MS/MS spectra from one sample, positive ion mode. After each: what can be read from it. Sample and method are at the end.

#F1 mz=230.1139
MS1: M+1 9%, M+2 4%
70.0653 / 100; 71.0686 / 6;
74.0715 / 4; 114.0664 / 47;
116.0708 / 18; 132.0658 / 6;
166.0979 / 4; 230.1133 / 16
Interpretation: C9H16N3O4+; most likely C9H15N3O4 as [M+H]+. No structure assigned. tR 881 s. Collision energy 53.
Ranked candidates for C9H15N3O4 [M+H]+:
  H-Gly-Gly-Pro-OH, NCC(=O)NCC(=O)N1CCCC1C(=O)O 0.16
  (2,5-dioxopyrrolidin-1-yl) (2S)-2,5-diaminopentanoate, NCCCC(N)C(=O)ON1C(=O)CCC1=O 0.04
  not listed 0.80

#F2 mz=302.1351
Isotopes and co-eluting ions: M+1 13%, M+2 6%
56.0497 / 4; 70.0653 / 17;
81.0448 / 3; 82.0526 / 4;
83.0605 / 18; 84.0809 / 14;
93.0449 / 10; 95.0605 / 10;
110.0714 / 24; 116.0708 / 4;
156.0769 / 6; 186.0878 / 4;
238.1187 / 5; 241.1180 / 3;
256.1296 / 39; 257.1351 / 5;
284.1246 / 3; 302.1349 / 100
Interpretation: C12H20N3O6+; most likely C12H19N3O6 as [M+H]+. No structure assigned. tR 881 s. Collision energy 53.

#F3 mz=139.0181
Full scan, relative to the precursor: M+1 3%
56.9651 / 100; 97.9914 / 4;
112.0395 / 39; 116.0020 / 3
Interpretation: No confident match or formula. tR 881 s. Collision energy 53.

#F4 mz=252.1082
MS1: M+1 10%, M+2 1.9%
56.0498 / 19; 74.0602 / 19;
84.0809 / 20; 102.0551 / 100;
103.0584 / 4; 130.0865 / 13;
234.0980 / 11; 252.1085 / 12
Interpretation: C9H18NO7+; most likely C9H17NO7 as [M+H]+. No structure assigned. tR 881 s. Collision energy 53.

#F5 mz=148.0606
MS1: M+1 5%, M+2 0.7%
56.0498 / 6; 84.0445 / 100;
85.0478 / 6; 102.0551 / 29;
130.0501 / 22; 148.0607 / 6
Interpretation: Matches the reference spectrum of glutamic acid. Formula C5H9NO4, ion [M+H]+, structure NC(CCC(=O)O)C(=O)O. tR 880 s. Collision energy 53.

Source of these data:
Study organism: Mus musculus
Acquired on: Thermo Q Exactive Orbitrap
Preparation in this study: Stool homogenized in 50% acetonitrile, extracted with cold methanol containing labelled internal standards; 10 uL injected on HILIC (ZIC-pHILIC) LC-MS, Q Exactive Orbitrap, full scan with polarity switching, 85-1275 m/z; IDEOM processing.
Sample metadata: material: Feces; chromatography: HILIC; Merck SeQuant ZIC-pHILIC (150 x 2.1mm,5um)
Title: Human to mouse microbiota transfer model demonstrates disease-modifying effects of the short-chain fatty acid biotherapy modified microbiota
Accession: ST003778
